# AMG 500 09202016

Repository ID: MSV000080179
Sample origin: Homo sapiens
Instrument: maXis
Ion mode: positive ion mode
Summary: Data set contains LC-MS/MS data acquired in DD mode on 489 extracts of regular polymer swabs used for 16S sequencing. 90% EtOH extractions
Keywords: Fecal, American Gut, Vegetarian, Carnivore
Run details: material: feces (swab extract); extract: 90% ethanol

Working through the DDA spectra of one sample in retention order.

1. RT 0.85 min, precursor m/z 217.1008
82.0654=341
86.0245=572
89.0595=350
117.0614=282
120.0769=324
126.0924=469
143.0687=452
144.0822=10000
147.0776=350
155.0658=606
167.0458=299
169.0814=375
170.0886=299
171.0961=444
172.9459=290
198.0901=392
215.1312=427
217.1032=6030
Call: Not annotated.

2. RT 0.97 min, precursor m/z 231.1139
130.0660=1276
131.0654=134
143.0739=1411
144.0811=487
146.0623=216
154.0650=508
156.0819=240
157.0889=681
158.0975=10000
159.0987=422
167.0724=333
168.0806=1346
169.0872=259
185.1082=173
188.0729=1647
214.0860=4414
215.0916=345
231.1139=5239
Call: Tetrahydroharman-3-carboxylic acid, C13H14N2O2, [M+H]+, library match (level 2). SMILES C1c2c([nH]c3ccccc23)C(C)NC1C(=O)O Regioisomers cannot be ruled out by MS2. Belongs to Harmala alkaloids.
Peak assignments: 231.1139 C13H15N2O2+ precursor; 214.0860 C13H12NO2+ (NH3 lost); 168.0806 C12H10N+ (CH5NO2 lost); 158.0975 C11H12N+ (C2H3NO2 lost); 154.0650 C11H8N+ (C2H7NO2 lost); 144.0811 C10H10N+ (C3H5NO2 lost); 143.0739 C10H9N+•; 130.0660 C9H8N+ indolylmethyl (quinolinium)

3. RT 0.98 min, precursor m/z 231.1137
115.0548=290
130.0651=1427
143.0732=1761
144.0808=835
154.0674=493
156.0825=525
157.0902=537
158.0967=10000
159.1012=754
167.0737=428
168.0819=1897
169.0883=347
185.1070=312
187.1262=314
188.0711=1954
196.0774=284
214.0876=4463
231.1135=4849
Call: [M+H]+, C13H14N2O2, CC1NC(C(=O)O)Cc2c1[nH]c1ccccc21, Tetrahydroharman-3-carboxylic acid [level 2] Regioisomers cannot be ruled out by MS2.
Peak assignments: 231.1135 C13H15N2O2+ precursor; 214.0876 C13H12NO2+ (NH3 lost); 188.0711 C11H10NO2+ (C2H5N lost); 185.1070 C12H13N2+ (CH2O2 lost); 168.0819 C12H10N+ (CH5NO2 lost); 158.0967 C11H12N+ (C2H3NO2 lost); 144.0808 C10H10N+ (C3H5NO2 lost); 143.0732 C10H9N+•; 130.0651 C9H8N+ indolylmethyl (quinolinium); 115.0548 C9H7+

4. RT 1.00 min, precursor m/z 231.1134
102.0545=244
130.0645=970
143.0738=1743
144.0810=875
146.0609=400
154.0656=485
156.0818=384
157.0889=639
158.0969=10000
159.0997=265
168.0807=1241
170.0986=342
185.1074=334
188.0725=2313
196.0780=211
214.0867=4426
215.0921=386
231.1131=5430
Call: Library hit: Tetrahydroharman-3-carboxylic acid; C13H14N2O2; [M+H]+; O=C(O)C1Cc2c([nH]c3ccccc23)C(C)N1.
Peak assignments: 231.1131 C13H15N2O2+ precursor; 214.0867 C13H12NO2+ (NH3 lost); 168.0807 C12H10N+ (CH5NO2 lost); 158.0969 C11H12N+ (C2H3NO2 lost); 154.0656 C11H8N+ (C2H7NO2 lost); 146.0609 C9H8NO+ (C4H7NO lost); 144.0810 C10H10N+ (C3H5NO2 lost); 143.0738 C10H9N+•; 102.0545 C4H8NO2+

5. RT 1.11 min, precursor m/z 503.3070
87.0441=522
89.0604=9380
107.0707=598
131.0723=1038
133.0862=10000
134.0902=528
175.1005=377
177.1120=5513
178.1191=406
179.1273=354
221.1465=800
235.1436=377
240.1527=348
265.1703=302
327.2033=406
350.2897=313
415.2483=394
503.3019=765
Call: Level 3: C22H46O12 | [M+H]+ | undecaethylene glycol or isomer | C(O)COCCOCCOCCOCCOCCOCCOCCOCCOCCOCCO.
Peak assignments: 503.3019 C22H47O12+ precursor; 327.2033 C14H31O8+; 177.1120 C8H17O4+; 133.0862 C6H13O3+; 107.0707 C4H11O3+; 89.0604 C4H9O2+; 87.0441 C4H7O2+

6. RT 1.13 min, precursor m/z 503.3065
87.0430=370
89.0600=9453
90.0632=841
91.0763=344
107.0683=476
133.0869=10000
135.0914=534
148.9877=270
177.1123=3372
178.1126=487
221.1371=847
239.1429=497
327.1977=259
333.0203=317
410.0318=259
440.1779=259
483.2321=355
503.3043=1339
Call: [M+H]+ of C22H46O12: undecaethylene glycol, OCCOCCOCCOCCOCCOCCOCCOCCOCCOCCOCCO.
Ranked candidates for C22H46O12 [M+H]+: undecaethylene glycol, OCCOCCOCCOCCOCCOCCOCCOCCOCCOCCOCCO (93%); none of these (7%)
Peak assignments: 503.3043 C22H47O12+ precursor; 239.1429 C17H19O+; 177.1123 C8H17O4+; 133.0869 C6H13O3+; 89.0600 C4H9O2+

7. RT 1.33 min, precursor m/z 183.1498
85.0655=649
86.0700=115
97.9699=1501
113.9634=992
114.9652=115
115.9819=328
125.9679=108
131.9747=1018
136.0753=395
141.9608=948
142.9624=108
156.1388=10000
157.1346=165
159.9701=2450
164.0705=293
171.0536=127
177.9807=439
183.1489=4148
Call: Ion C10H19N2O+, likely [M+H]+ of C10H18N2O; structure open.
Peak assignments: 183.1489 C10H19N2O+ precursor; 156.1388 C9H18NO+ (HCN lost); 85.0655 C5H9O+ (C5H10N2 lost)

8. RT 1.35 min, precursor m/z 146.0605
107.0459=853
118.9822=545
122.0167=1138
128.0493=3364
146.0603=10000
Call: Composition C9H8NO+; not identified further.
Peak assignments: 146.0603 C9H8NO+ precursor; 128.0493 C9H6N+ (H2O lost)

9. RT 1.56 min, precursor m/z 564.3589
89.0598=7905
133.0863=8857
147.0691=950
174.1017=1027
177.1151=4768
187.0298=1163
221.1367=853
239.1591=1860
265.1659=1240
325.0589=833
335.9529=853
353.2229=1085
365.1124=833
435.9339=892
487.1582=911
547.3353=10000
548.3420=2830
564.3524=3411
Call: Composition C24H54NO13+; not identified further. Likely class: Organooxygen compounds.
Peak assignments: 547.3353 C24H51O13+ (NH3 lost); 265.1659 C12H25O6+; 177.1151 C11H15NO+•; 133.0863 C6H13O3+; 89.0598 C4H9O2+

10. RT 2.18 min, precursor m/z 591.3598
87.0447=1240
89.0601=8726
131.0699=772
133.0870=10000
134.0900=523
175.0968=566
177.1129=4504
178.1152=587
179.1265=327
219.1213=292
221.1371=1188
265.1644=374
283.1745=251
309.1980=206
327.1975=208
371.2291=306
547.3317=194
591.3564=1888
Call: Level 3: C26H54O14 | [M+H]+ | HO-PEG13-OH or isomer | OCCOCCOCCOCCOCCOCCOCCOCCOCCOCCOCCOCCOCCO.
Peak assignments: 591.3564 C26H55O14+ precursor; 265.1644 C12H25O6+; 177.1129 C8H17O4+; 175.0968 C8H15O4+; 133.0870 C6H13O3+; 131.0699 C6H11O3+; 89.0601 C4H9O2+; 87.0447 C4H7O2+

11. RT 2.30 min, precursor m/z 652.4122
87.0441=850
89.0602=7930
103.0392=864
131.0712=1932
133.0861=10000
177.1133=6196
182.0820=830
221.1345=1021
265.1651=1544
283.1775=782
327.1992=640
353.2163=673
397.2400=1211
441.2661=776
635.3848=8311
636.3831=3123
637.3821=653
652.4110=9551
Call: Composition C28H62NO15+; not identified further. Likely class: Organooxygen compounds.
Peak assignments: 652.4110 C28H62NO15+ precursor; 636.3831 C27H58NO15+ (CH4 lost); 635.3848 C28H59O15+ (NH3 lost); 265.1651 C12H25O6+; 182.0820 C9H12NO3+; 177.1133 C8H17O4+; 133.0861 C6H13O3+; 131.0712 C6H11O3+; 103.0392 C4H7O3+; 89.0602 C4H9O2+; 87.0441 C4H7O2+

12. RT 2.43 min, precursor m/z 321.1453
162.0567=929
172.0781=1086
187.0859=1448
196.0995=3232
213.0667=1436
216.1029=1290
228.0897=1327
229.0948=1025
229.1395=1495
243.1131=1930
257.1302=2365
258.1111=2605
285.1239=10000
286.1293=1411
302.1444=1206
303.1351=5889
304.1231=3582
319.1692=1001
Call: Composition C16H21N2O5+; not identified further.
Ranked candidates for C16H20N2O5 [M+H]+: 5-(3-carboxypropanoylamino)-2-piperidin-1-ylbenzoic acid, O=C(O)CCC(=O)Nc1ccc(N2CCCCC2)c(C(=O)O)c1 (21%); none of these (79%)
Peak assignments: 303.1351 C16H19N2O4+ (H2O lost); 285.1239 C16H17N2O3+ (2 H2O lost); 257.1302 C15H17N2O2+ (CH2O2 + H2O lost); 243.1131 C14H15N2O2+ (C2H6O3 lost); 229.0948 C10H15NO5+•; 228.0897 C13H12N2O2+•; 216.1029 C13H14NO2+; 196.0995 C13H12N2+•
